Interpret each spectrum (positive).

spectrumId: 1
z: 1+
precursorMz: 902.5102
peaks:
  67.055: 0.351  # C5H7+
  69.071: 0.090  # C5H9+
  79.055: 0.299  # C6H7+
  81.071: 0.358  # C6H9+
  83.086: 0.080  # C6H11+
  91.055: 0.133  # C7H7+
  93.070: 0.403  # C7H9+
  95.086: 0.445  # C7H11+
  105.070: 0.097  # C8H9+
  107.086: 0.263  # C8H11+
  109.101: 0.111  # C8H13+
  119.086: 0.121  # C9H11+
  121.101: 0.167  # C9H13+
  133.101: 0.070  # C10H13+
  135.117: 0.400  # C10H15+
  145.101: 0.223  # C11H13+
  163.112: 0.477  # C11H15O+
  181.122: 0.086  # C11H17O2+
  227.128: 0.543  # C12H19O4+
  283.154: 0.535  # C15H23O5+
  335.258: 1.000  # C21H35O3+
  543.368: 0.969  # C33H51O6+
ID: Ion C45H76NO17+, likely [M+NH4]+ of C45H72O17; structure open. Confidence 0.93. CE 27.5.

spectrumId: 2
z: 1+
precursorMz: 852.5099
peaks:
  67.055: 0.540  # C5H7+
  79.055: 0.345  # C6H7+
  81.071: 0.537  # C6H9+
  91.055: 0.535  # C7H7+
  93.070: 0.390  # C7H9+
  95.050: 0.120  # C6H7O+
  95.086: 0.201  # C7H11+
  105.070: 0.449  # C8H9+
  107.086: 0.316  # C8H11+
  109.102: 0.381  # C8H13+
  119.086: 0.146  # C9H11+
  121.065: 0.142  # C8H9O+
  131.086: 0.151  # C10H11+
  133.101: 0.491  # C10H13+
  135.080: 0.123  # C9H11O+
  151.112: 0.315  # C10H15O+
  253.143: 1.000  # C14H21O4+
  273.185: 0.446  # C18H25O2+
  291.196: 0.307  # C18H27O3+
  365.233: 0.278  # C21H33O5+
  449.254: 0.137  # C25H37O7+
  655.421: 0.217  # C39H59O8+
ID: Ion C45H74NO14+, likely [M+NH4]+ of C45H70O14; structure open. Confidence 0.93. CE 27.5.

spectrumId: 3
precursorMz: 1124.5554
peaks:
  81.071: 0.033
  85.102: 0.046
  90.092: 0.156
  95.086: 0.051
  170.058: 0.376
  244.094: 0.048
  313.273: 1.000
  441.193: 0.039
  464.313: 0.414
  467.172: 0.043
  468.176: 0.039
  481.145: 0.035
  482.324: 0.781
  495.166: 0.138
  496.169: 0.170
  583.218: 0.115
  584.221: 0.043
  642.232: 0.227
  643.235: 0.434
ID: Unknown. CE 27.5.

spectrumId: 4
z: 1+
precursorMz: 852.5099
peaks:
  67.055: 0.449  # C5H7+
  69.071: 0.238  # C5H9+
  79.055: 0.307  # C6H7+
  81.071: 0.429  # C6H9+
  91.055: 0.393  # C7H7+
  93.070: 0.307  # C7H9+
  95.050: 0.119  # C6H7O+
  95.086: 0.155  # C7H11+
  105.070: 0.337  # C8H9+
  107.086: 0.276  # C8H11+
  109.101: 0.327  # C8H13+
  119.086: 0.132  # C9H11+
  131.085: 0.122  # C10H11+
  133.101: 0.397  # C10H13+
  151.112: 0.207  # C10H15O+
  223.133: 0.127  # C13H19O3+
  253.143: 0.895  # C14H21O4+
  273.185: 0.323  # C18H25O2+
  291.195: 1.000  # C18H27O3+
  365.232: 0.423  # C21H33O5+
  561.342: 0.159  # C32H49O8+
  655.420: 0.273  # C39H59O8+
ID: Ion C45H74NO14+, likely [M+NH4]+ of C45H70O14; structure open. Confidence 0.93. CE 27.5.

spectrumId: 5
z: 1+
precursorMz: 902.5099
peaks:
  67.055: 0.397  # C5H7+
  69.071: 0.126  # C5H9+
  79.055: 0.421  # C6H7+
  81.071: 0.472  # C6H9+
  83.086: 0.107  # C6H11+
  91.055: 0.189  # C7H7+
  93.070: 0.640  # C7H9+
  95.086: 0.578  # C7H11+
  105.070: 0.143  # C8H9+
  107.086: 0.404  # C8H11+
  109.101: 0.130  # C8H13+
  117.070: 0.130  # C9H9+
  119.086: 0.154  # C9H11+
  121.101: 0.213  # C9H13+
  135.117: 0.562  # C10H15+
  145.101: 0.331  # C11H13+
  163.112: 0.663  # C11H15O+
  181.122: 0.115  # C11H17O2+
  227.128: 0.779  # C12H19O4+
  283.154: 0.967  # C15H23O5+
  335.258: 0.909  # C21H35O3+
  543.368: 1.000  # C33H51O6+
ID: Ion C45H76NO17+, likely [M+NH4]+ of C45H72O17; structure open. Confidence 0.94. CE 27.5.

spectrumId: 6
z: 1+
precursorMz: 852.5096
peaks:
  67.055: 0.451  # C5H7+
  69.071: 0.126  # C5H9+
  79.055: 0.275  # C6H7+
  81.071: 0.504  # C6H9+
  91.055: 0.489  # C7H7+
  93.070: 0.307  # C7H9+
  95.050: 0.116  # C6H7O+
  95.086: 0.177  # C7H11+
  105.070: 0.398  # C8H9+
  107.086: 0.297  # C8H11+
  109.102: 0.428  # C8H13+
  119.086: 0.091  # C9H11+
  121.065: 0.115  # C8H9O+
  131.086: 0.133  # C10H11+
  133.101: 0.603  # C10H13+
  151.112: 0.321  # C10H15O+
  253.144: 1.000  # C14H21O4+
  273.185: 0.375  # C18H25O2+
  291.195: 0.228  # C18H27O3+
  365.232: 0.285  # C21H33O5+
  449.252: 0.155  # C25H37O7+
  655.419: 0.151  # C39H59O8+
ID: Ion C45H74NO14+, likely [M+NH4]+ of C45H70O14; structure open. Confidence 0.93. CE 27.5.

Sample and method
Species named by the depositors: Cheniella glauca
Mass spectrometer: Q Exactive
Dataset: Reference metabolome of Cheniella glauca, several tissues, redundant spectra removed
